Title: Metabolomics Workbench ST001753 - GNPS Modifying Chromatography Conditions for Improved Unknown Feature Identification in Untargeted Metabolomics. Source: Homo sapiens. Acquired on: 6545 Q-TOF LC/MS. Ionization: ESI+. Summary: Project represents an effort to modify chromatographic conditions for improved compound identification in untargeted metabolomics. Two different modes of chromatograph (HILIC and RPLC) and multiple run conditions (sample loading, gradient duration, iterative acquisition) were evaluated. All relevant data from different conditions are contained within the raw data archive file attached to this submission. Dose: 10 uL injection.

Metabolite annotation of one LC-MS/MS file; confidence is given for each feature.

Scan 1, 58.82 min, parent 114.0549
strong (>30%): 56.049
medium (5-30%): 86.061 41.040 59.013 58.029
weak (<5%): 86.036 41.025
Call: The ion is C5H8NO2+. Possibly formed in the source.
Peaks: 59.013 C2H3O2+ loss of C3H5N; 58.029 C2H4NO+ loss of C3H4O; 56.049 C3H6N+ loss of C2H2O2

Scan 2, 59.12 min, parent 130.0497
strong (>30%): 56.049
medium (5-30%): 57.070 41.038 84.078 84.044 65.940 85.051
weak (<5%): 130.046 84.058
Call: The ion is C5H8NO3+.
Chance of each structure for C5H7NO3 [M+H]+: Pyroglutamic acid, O=C1CCC(C(=O)O)N1: 0.24; 1-formylazetidine-2-carboxylic acid, O=CN1CCC1C(=O)O: 0.11; none of these: 0.65
Peaks: 84.044 C4H6NO+ loss of CH2O2; 56.049 C3H6N+ loss of C2H2O3; 41.038 C3H5+ loss of C2H3NO3

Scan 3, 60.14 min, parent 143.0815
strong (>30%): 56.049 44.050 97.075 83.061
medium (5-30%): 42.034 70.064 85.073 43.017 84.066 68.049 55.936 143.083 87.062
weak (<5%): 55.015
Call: The ion is C6H11N2O2+.
Peaks: 83.061 C4H7N2+ loss of C2H4O2; 70.064 C4H8N+ loss of C2H3NO2; 68.049 C4H6N+ loss of C2H5NO2; 56.049 C3H6N+ loss of C3H5NO2; 44.050 C2H6N+ loss of C4H5NO2; 43.017 C2H3O+; 42.034 C2H4N+

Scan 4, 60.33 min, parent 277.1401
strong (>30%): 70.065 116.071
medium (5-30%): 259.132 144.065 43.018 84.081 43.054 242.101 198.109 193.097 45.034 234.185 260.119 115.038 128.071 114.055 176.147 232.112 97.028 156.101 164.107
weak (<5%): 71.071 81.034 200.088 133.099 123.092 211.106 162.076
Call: The ion is C11H21N2O6+.
Chance of each structure for C11H22N2O7 [M+H-H2O]+: NC(CCCNCC(=O)C(O)C(O)C(O)CO)C(=O)O (in silico): 0.13; NC(CCCNCC1(O)OCC(O)C(O)C1O)C(=O)O: 0.09; NC(CCCNCC1(O)OC(CO)C(O)C1O)C(=O)O (in silico): 0.04; NCCCC(NCC(=O)C(O)C(O)C(O)CO)C(=O)O: 0.04; none of these: 0.70
Peaks: 242.101 C11H16NO5+ loss of H2O + NH3; 193.097 C10H13N2O2+ loss of CH8O4; 164.107 C10H14NO+; 156.101 C8H14NO2+; 144.065 C6H10NO3+; 128.071 C6H10NO2+; 116.071 C5H10NO2+; 115.038 C5H7O3+; 114.055 C5H8NO2+; 97.028 C5H5O2+; 84.081 C5H10N+; 70.065 C4H8N+; 45.034 C2H5O+; 43.054 C3H7+; 43.018 C2H3O+

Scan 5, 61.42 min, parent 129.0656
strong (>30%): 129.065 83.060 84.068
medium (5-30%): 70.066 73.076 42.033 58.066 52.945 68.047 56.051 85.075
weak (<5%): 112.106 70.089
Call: Ion C5H9N2O2+, likely [M+H]+ of C5H8N2O2; structure open. Class: Carboxylic acids and derivatives.
Peaks: 129.065 C5H9N2O2+ (precursor); 83.060 C4H7N2+ loss of CH2O2; 73.076 C3H9N2+ loss of C2O2; 70.066 C4H8N+ loss of CHNO2; 58.066 C3H8N+ loss of C2HNO2; 42.033 C2H4N+ loss of C3H5NO2

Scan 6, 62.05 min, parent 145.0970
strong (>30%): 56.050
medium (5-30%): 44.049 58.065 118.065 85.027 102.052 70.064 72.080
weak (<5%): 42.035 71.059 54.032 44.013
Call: Ion C6H13N2O2+, likely [M+H]+ of C6H12N2O2; structure open.
Peaks: 72.080 C4H10N+ loss of C2H3NO2; 58.065 C3H8N+ loss of C3H5NO2; 56.050 C3H6N+ loss of C3H7NO2; 44.049 C2H6N+

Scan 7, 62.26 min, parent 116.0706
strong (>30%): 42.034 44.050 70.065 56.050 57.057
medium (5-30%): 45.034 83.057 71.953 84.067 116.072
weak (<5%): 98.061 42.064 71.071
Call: The ion is C5H10NO2+.
Peaks: 70.065 C4H8N+ loss of CH2O2; 56.050 C3H6N+ loss of C2H4O2; 45.034 C2H5O+ loss of C3H5NO; 44.050 C2H6N+ loss of C3H4O2; 42.034 C2H4N+ loss of C3H6O2

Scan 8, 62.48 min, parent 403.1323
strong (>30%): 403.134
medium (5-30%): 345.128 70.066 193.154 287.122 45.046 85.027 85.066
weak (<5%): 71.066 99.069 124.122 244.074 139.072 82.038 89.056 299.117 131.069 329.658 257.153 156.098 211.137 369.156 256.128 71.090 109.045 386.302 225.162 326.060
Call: C14H24N2O10, seen as [M+Na]+; assigned to EGTA, O=C(O)CN(CCOCCOCCN(CC(=O)O)CC(=O)O)CC(=O)O.
Chance of each structure for C14H24N2O10 [M+Na]+: EGTA, O=C(O)CN(CCOCCOCCN(CC(=O)O)CC(=O)O)CC(=O)O: 1.00; none of these: 0.00
Peaks: 403.134 C14H24N2NaO10+ (precursor); 287.122 C12H19N2O6+; 193.154 C8H21N2O3+; 131.069 C6H11O3+; 70.066 C4H8N+

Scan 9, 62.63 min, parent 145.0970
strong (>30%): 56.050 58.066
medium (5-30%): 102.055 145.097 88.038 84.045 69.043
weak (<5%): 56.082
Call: Ion C6H13N2O2+, likely [M+H]+ of C6H12N2O2; structure open.
Peaks: 145.097 C6H13N2O2+ (precursor); 102.055 C4H8NO2+ loss of C2H5N; 58.066 C3H8N+ loss of C3H5NO2; 56.050 C3H6N+ loss of C3H7NO2

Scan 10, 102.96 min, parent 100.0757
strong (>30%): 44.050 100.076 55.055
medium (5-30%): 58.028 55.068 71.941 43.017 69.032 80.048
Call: Ion C5H10NO+, likely [M+H]+ of C5H9NO; structure open.
Peaks: 100.076 C5H10NO+ (precursor); 58.028 C2H4NO+ loss of C3H6; 55.055 C4H7+ loss of CH3NO; 44.050 C2H6N+ loss of C3H4O; 43.017 C2H3O+ loss of C3H7N

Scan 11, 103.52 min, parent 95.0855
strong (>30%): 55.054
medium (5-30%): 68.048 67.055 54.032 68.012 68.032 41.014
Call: The ion is C7H11+. Possibly formed in the source.
Peaks: 67.055 C5H7+ loss of C2H4; 55.054 C4H7+ loss of C3H4

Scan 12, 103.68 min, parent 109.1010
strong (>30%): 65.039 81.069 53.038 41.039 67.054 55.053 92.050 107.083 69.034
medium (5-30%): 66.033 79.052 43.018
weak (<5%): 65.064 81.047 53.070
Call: The ion is C8H13+.
Peaks: 81.069 C6H9+ loss of C2H4; 67.054 C5H7+ loss of C3H6; 65.039 C5H5+ loss of C3H8; 53.038 C4H5+ loss of C4H8; 41.039 C3H5+ loss of C5H8

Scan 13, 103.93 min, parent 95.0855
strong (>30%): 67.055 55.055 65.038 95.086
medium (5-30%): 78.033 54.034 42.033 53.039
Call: The ion is C7H11+.
Peaks: 95.086 C7H11+ (precursor); 67.055 C5H7+ loss of C2H4; 65.038 C5H5+ loss of C2H6; 55.055 C4H7+ loss of C3H4; 53.039 C4H5+ loss of C3H6

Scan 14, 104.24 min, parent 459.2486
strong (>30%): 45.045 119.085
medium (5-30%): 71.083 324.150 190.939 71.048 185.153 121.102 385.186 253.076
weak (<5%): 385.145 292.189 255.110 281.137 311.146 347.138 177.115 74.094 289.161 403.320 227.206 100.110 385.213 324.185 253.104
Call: No annotation.

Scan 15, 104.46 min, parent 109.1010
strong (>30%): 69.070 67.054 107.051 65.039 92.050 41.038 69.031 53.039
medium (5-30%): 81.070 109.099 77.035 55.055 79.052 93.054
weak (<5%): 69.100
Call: The ion is C8H13+.
Peaks: 81.070 C6H9+ loss of C2H4; 69.070 C5H9+ loss of C3H4; 67.054 C5H7+ loss of C3H6; 65.039 C5H5+ loss of C3H8; 55.055 C4H7+ loss of C4H6; 53.039 C4H5+ loss of C4H8; 41.038 C3H5+ loss of C5H8

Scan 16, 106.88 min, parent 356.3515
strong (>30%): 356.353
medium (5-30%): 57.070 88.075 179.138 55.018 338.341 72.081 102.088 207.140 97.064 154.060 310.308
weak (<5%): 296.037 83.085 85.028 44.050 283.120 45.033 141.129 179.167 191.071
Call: The ion is C22H46NO2+.
Peaks: 356.353 C22H46NO2+ (precursor); 338.341 C22H44NO+ loss of H2O; 97.064 C6H9O+; 88.075 C4H10NO+; 85.028 C4H5O2+; 83.085 C6H11+; 72.081 C4H10N+; 57.070 C4H9+; 55.018 C3H3O+; 45.033 C2H5O+; 44.050 C2H6N+

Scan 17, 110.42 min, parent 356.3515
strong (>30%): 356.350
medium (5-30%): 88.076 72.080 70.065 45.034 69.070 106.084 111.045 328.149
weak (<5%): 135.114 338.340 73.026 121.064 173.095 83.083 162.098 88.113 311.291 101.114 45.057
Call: The ion is C22H46NO2+.
Chance of each structure for C22H45NO2 [M+H]+: n-oleyldiethanolamine, CCCCCCCCC=CCCCCCCCCN(CCO)CCO: 0.11; none of these: 0.89
Peaks: 356.350 C22H46NO2+ (precursor); 338.340 C22H44NO+ loss of H2O; 88.113 C5H14N+; 88.076 C4H10NO+; 72.080 C4H10N+; 70.065 C4H8N+; 69.070 C5H9+; 45.034 C2H5O+

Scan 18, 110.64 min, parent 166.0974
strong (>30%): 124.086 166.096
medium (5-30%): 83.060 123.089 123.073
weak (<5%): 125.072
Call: Ion C8H12N3O+, likely [M+H]+ of C8H11N3O; structure open.
Peaks: 166.096 C8H12N3O+ (precursor); 124.086 C6H10N3+ loss of C2H2O; 83.060 C4H7N2+ loss of C4H5NO

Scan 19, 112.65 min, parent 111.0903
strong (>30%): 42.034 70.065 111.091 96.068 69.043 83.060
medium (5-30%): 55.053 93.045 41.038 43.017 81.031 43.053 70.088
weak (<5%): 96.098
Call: The ion is C6H11N2+.
Peaks: 111.091 C6H11N2+ (precursor); 83.060 C4H7N2+ loss of C2H4; 70.065 C4H8N+ loss of C2H3N; 55.053 C4H7+ loss of C2H4N2; 43.053 C3H7+ loss of C3H4N2; 42.034 C2H4N+ loss of C4H7N; 41.038 C3H5+ loss of C3H6N2
